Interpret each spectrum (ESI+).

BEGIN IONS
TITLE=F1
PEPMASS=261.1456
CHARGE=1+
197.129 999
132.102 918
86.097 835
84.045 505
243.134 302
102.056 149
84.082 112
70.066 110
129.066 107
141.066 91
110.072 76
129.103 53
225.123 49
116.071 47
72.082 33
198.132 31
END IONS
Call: Likely formula C11H20N2O5 ([M+H]+, ion C11H21N2O5+). Class: Carboxylic acids and derivatives. Estimated probability 1.00. Retention time: 6.9 min.
Structure candidates for C11H20N2O5 [M+H]+, most likely first: Glu-Leu, CC(C)CC(NC(=O)C(N)CCC(=O)O)C(=O)O (19%); glutamylisoleucine, CCC(C)C(NC(=O)C(N)CCC(=O)O)C(=O)O (10%); none of these (71%)
Fragment ions: 70.066 C4H8N+ (C7H13NO5 lost); 84.045 C4H6NO+ (C7H15NO4 lost); 84.082 C5H10N+ (C6H11NO5 lost); 86.097 C5H12N+ (C6H9NO5 lost); 102.056 C4H8NO2+ (C7H13NO3 lost); 116.071 C5H10NO2+ (C6H11NO3 lost); 129.066 C5H9N2O2+ (C6H12O3 lost); 129.103 C6H13N2O+ (C5H8O4 lost); 132.102 C6H14NO2+ (C5H7NO3 lost); 141.066 C6H9N2O2+ (C5H12O3 lost); 197.129 C10H17N2O2+ (CH2O2 + H2O lost); 225.123 C11H17N2O3+ (2 H2O lost); 243.134 C11H19N2O4+ (H2O lost)

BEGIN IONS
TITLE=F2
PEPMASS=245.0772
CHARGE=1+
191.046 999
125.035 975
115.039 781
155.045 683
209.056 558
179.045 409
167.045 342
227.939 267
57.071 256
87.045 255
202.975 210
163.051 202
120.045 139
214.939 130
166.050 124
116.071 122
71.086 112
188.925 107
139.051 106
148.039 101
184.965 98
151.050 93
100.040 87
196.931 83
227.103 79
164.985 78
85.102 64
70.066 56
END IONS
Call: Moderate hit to Pseudouridine, OCC1OC(c2cnc(O)nc2O)C(O)C1O; C9H12N2O6 as [M+H]+. The formula is firmer than the structure. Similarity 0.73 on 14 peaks. Retention time: 1.9 min.
Fragment ions: 100.040 C4H6NO2+ (C5H7NO4 lost); 120.045 C7H6NO+ (C2H7NO5 lost); 125.035 C5H5N2O2+ (C4H8O4 lost); 139.051 C6H7N2O2+ (C3H6O4 lost); 148.039 C8H6NO2+ (CH7NO4 lost); 151.050 C7H7N2O2+ (C2H6O4 lost); 155.045 C6H7N2O3+ (C3H6O3 lost); 163.051 C8H7N2O2+ (CH6O4 lost); 166.050 C8H8NO3+ (CH5NO3 lost); 167.045 C7H7N2O3+ (C2H6O3 lost); 179.045 C8H7N2O3+ (CH6O3 lost); 191.046 C9H7N2O3+ (3 H2O lost); 209.056 C9H9N2O4+ (2 H2O lost)

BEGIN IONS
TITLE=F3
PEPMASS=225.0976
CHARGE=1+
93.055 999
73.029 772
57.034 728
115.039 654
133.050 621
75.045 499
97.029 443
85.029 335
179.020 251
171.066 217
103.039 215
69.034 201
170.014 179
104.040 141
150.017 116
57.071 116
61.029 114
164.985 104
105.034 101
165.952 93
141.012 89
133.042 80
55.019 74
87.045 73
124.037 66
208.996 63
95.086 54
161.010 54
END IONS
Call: Likely formula C8H16O7 ([M+H]+, ion C8H17O7+). Estimated probability 1.00. Retention time: 0.2 min.
Structure candidates for C8H16O7 [M+H]+, most likely first: 2-(2,3-dihydroxypropoxy)-5-(hydroxymethyl)oxolane-3,4-diol, OCC(O)COC1OC(CO)C(O)C1O (20%); 2-(2,3-dihydroxypropoxy)oxane-3,4,5-triol, OCC(O)COC1OCC(O)C(O)C1O (10%); 2-(1,3-dihydroxypropan-2-yloxy)oxane-3,4,5-triol, OCC(CO)OC1OCC(O)C(O)C1O (5%); none of these (65%)
Fragment ions: 55.019 C3H3O+ (C5H14O6 lost); 57.034 C3H5O+ (C5H12O6 lost); 57.071 C4H9+ (C4H8O7 lost); 61.029 C2H5O2+ (C6H12O5 lost); 69.034 C4H5O+ (C4H12O6 lost); 73.029 C3H5O2+ (C5H12O5 lost); 75.045 C3H7O2+ (C5H10O5 lost); 85.029 C4H5O2+ (C4H12O5 lost); 87.045 C4H7O2+ (C4H10O5 lost); 93.055 C3H9O3+ (C5H8O4 lost); 95.086 C7H11+ (CH6O7 lost); 97.029 C5H5O2+ (C3H12O5 lost); 103.039 C4H7O3+ (C4H10O4 lost); 105.034 C7H5O+ (CH12O6 lost); 115.039 C5H7O3+ (C3H10O4 lost); 133.050 C5H9O4+ (C3H8O3 lost); 171.066 C8H11O4+ (3 H2O lost)

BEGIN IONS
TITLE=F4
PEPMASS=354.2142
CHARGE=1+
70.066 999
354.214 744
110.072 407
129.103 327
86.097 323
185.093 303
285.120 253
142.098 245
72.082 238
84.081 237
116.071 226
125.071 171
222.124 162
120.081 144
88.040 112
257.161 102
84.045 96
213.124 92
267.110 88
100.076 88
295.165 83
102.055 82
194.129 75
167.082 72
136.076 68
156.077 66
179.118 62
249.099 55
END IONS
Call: Likely formula C16H27N5O4 ([M+H]+, ion C16H28N5O4+). Estimated probability 0.99. Retention time: 7.8 min.
Fragment ions: 70.066 C4H8N+; 72.082 C4H10N+; 84.045 C4H6NO+; 84.081 C5H10N+; 86.097 C5H12N+; 88.040 C3H6NO2+; 100.076 C5H10NO+; 102.055 C4H8NO2+; 110.072 C5H8N3+; 116.071 C5H10NO2+; 120.081 C8H10N+; 125.071 C6H9N2O+; 129.103 C6H13N2O+; 136.076 C8H10NO+; 142.098 C6H12N3O+; 156.077 C6H10N3O2+ (C10H18N2O2 lost); 167.082 C8H11N2O2+ (C8H17N3O2 lost); 179.118 C10H15N2O+ (C6H13N3O3 lost); 185.093 C8H13N2O3+ (C8H15N3O lost); 194.129 C10H16N3O+ (C6H12N2O3 lost); 213.124 C10H17N2O3+ (C6H11N3O lost); 222.124 C11H16N3O2+ (C5H12N2O2 lost); 257.161 C11H21N4O3+ (C5H7NO lost); 267.110 C11H15N4O4+ (C5H13N lost); 354.214 precursor

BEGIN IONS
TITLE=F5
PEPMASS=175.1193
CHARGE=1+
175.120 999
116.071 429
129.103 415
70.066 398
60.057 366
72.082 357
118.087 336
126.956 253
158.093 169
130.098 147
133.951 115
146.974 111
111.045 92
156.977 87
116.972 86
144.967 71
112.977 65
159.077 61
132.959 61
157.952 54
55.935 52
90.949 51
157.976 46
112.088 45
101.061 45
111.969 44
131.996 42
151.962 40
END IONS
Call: Likely formula C6H14N4O2 ([M+H]+, ion C6H15N4O2+). Estimated probability 0.94. Retention time: 1.6 min.
Structure candidates for C6H14N4O2 [M+H]+, most likely first: Arginine, NC(N)=NCCCC(N)C(=O)O (14%); none of these (86%)
Fragment ions: 70.066 C4H8N+ (C2H7N3O2 lost); 72.082 C4H10N+ (C2H5N3O2 lost); 112.088 C5H10N3+ (CH5NO2 lost); 116.071 C5H10NO2+ (CH5N3 lost); 118.087 C5H12NO2+ (CH3N3 lost); 130.098 C5H12N3O+ (CH3NO lost); 158.093 C6H12N3O2+ (NH3 lost); 175.120 precursor

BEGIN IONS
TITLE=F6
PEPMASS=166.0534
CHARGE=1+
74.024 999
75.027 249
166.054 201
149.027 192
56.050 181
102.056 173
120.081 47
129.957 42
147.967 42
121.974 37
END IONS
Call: Likely formula C5H11NO3S ([M+H]+, ion C5H12NO3S+). Estimated probability 0.98. Retention time: 0.0 min.
Structure candidates for C5H11NO3S [M+H]+, most likely first: Methionine sulfoxide, C[S+]([O-])CCC(N)C(=O)O (45%); none of these (55%)
Fragment ions: 56.050 C3H6N+ (C2H6O3S lost); 74.024 C2H4NO2+ (C3H8OS lost); 102.056 C4H8NO2+ (CH4OS lost); 149.027 C5H9O3S+ (NH3 lost); 166.054 precursor

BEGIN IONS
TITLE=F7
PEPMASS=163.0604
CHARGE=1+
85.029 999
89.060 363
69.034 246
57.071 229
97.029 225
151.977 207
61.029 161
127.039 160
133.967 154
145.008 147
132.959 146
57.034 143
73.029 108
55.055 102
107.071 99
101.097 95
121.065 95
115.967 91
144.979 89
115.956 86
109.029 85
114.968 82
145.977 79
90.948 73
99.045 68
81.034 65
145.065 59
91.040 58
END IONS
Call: Ion formula C6H11O5+; adduct and structure open. Estimated probability 1.00. Retention time: 0.2 min.
Fragment ions: 55.055 C4H7+ (C2H4O5 lost); 57.034 C3H5O+ (C3H6O4 lost); 57.071 C4H9+ (C2H2O5 lost); 61.029 C2H5O2+ (C4H6O3 lost); 69.034 C4H5O+ (C2H6O4 lost); 73.029 C3H5O2+ (C3H6O3 lost); 81.034 C5H5O+ (CH6O4 lost); 85.029 C4H5O2+ (C2H6O3 lost); 89.060 C4H9O2+ (C2H2O3 lost); 91.040 C3H7O3+ (C3H4O2 lost); 97.029 C5H5O2+ (CH6O3 lost); 99.045 C5H7O2+ (CH2O2 + H2O lost); 107.071 C4H11O3+ (C2O2 lost); 109.029 C6H5O2+ (3 H2O lost); 127.039 C6H7O3+ (2 H2O lost)

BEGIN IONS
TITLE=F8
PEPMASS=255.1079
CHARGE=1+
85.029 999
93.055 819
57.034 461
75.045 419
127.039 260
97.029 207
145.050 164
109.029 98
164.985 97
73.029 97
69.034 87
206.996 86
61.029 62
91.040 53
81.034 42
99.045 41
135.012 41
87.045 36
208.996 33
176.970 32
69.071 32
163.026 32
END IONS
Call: Likely formula C9H18O8 ([M+H]+, ion C9H19O8+). Estimated probability 0.99. Retention time: 0.2 min.
Structure candidates for C9H18O8 [M+H]+, most likely first: OCC(O)COC1OC(CO)C(O)C(O)C1O (30%); 2-(alpha-galactosyl)glycerol, OCC(CO)OC1OC(CO)C(O)C(O)C1O (23%); OCC(CO)OC1(O)COC(CO)C(O)C1O (5%); none of these (42%)
Fragment ions: 57.034 C3H5O+ (C6H14O7 lost); 61.029 C2H5O2+ (C7H14O6 lost); 69.034 C4H5O+ (C5H14O7 lost); 73.029 C3H5O2+ (C6H14O6 lost); 75.045 C3H7O2+ (C6H12O6 lost); 81.034 C5H5O+ (C4H14O7 lost); 85.029 C4H5O2+ (C5H14O6 lost); 91.040 C3H7O3+ (C6H12O5 lost); 93.055 C3H9O3+ (C6H10O5 lost); 97.029 C5H5O2+ (C4H14O6 lost); 99.045 C5H7O2+ (C4H12O6 lost); 109.029 C6H5O2+ (C3H14O6 lost); 127.039 C6H7O3+ (C3H12O5 lost); 145.050 C6H9O4+ (C3H10O4 lost)

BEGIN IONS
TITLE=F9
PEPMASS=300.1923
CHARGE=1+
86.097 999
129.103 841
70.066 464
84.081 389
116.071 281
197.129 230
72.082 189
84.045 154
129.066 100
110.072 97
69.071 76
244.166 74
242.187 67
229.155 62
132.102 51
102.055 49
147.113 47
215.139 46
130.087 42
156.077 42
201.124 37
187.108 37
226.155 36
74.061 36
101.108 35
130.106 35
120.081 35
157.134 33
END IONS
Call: Likely formula C14H25N3O4 ([M+H]+, ion C14H26N3O4+). Estimated probability 0.98. Retention time: 8.1 min.
Fragment ions: 69.071 C5H9+; 70.066 C4H8N+; 72.082 C4H10N+; 84.045 C4H6NO+; 84.081 C5H10N+; 86.097 C5H12N+; 102.055 C4H8NO2+ (C10H18N2O2 lost); 110.072 C5H8N3+ (C9H18O4 lost); 116.071 C5H10NO2+ (C9H16N2O2 lost); 129.066 C5H9N2O2+ (C9H17NO2 lost); 129.103 C6H13N2O+ (C8H13NO3 lost); 130.087 C6H12NO2+ (C8H14N2O2 lost); 132.102 C6H14NO2+ (C8H12N2O2 lost); 147.113 C6H15N2O2+ (C8H11NO2 lost); 156.077 C6H10N3O2+ (C8H16O2 lost); 197.129 C10H17N2O2+ (C4H9NO2 lost); 215.139 C10H19N2O3+ (C4H7NO lost); 229.155 C11H21N2O3+ (C3H5NO lost); 242.187 C12H24N3O2+ (C2H2O2 lost); 244.166 C11H22N3O3+ (C3H4O lost)

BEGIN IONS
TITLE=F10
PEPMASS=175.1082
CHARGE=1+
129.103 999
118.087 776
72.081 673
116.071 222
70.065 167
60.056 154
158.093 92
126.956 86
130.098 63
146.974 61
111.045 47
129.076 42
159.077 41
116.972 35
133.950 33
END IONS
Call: Likely formula C7H14N2O3 ([M+H]+, ion C7H15N2O3+). Estimated probability 0.95. Retention time: 1.4 min.
Structure candidates for C7H14N2O3 [M+H]+, most likely first: Gly-Val, CC(C)C(NC(=O)CN)C(=O)O (48%); none of these (52%)
Fragment ions: 70.065 C4H8N+ (C3H7NO3 lost); 72.081 C4H10N+ (C3H5NO3 lost); 111.045 C6H7O2+ (CH8N2O lost); 116.071 C5H10NO2+ (C2H5NO lost); 118.087 C5H12NO2+ (C2H3NO lost); 129.103 C6H13N2O+ (CH2O2 lost); 159.077 C6H11N2O3+ (CH4 lost)

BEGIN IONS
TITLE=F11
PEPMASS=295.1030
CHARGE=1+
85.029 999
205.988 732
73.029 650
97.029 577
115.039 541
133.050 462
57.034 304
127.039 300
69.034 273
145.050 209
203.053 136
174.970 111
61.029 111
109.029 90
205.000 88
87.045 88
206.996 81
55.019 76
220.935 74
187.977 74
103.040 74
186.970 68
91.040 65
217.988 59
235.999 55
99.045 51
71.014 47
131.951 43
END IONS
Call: Ion formula C11H19O9+; adduct and structure open. Estimated probability 0.99. Retention time: 0.2 min.
Fragment ions: 55.019 C3H3O+; 57.034 C3H5O+; 61.029 C2H5O2+; 69.034 C4H5O+; 71.014 C3H3O2+; 73.029 C3H5O2+; 85.029 C4H5O2+; 87.045 C4H7O2+; 91.040 C3H7O3+; 97.029 C5H5O2+ (C6H14O7 lost); 99.045 C5H7O2+ (C6H12O7 lost); 103.040 C4H7O3+ (C7H12O6 lost); 109.029 C6H5O2+ (C5H14O7 lost); 115.039 C5H7O3+ (C6H12O6 lost); 127.039 C6H7O3+ (C5H12O6 lost); 133.050 C5H9O4+ (C6H10O5 lost); 145.050 C6H9O4+ (C5H10O5 lost)

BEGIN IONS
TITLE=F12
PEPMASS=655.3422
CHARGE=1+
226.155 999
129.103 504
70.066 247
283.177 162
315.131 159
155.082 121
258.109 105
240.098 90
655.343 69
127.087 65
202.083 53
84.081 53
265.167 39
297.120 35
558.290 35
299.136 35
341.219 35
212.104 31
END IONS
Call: Likely formula C28H46N8O10 ([M+H]+, ion C28H47N8O10+). Estimated probability 0.93. Retention time: 7.5 min.
Structure candidates for C28H46N8O10 [M+H]+, most likely first: CC(=O)NC(C)C(=O)NC(CO)C(=O)NCC(=O)NCC(=O)N1CCCC1C(=O)NC(CCCCN)C(=O)N1CCCC1C(=O)O (in silico) (20%); none of these (80%)
Fragment ions: 70.066 C4H8N+; 84.081 C5H10N+; 127.087 C6H11N2O+; 129.103 C6H13N2O+; 155.082 C7H11N2O2+; 202.083 C7H12N3O4+; 226.155 C11H20N3O2+; 240.098 C10H14N3O4+; 258.109 C10H16N3O5+; 655.343 precursor

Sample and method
Organism or sample type: Mus musculus
Instrument: Q-Exactive
Study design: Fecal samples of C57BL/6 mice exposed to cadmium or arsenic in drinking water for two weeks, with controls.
This injection: strain: C57BL/6; material: feces; time: 2 weeks exposure; medium: drinking water; method: nanoLC Q-Exactive positive DDA
Dataset: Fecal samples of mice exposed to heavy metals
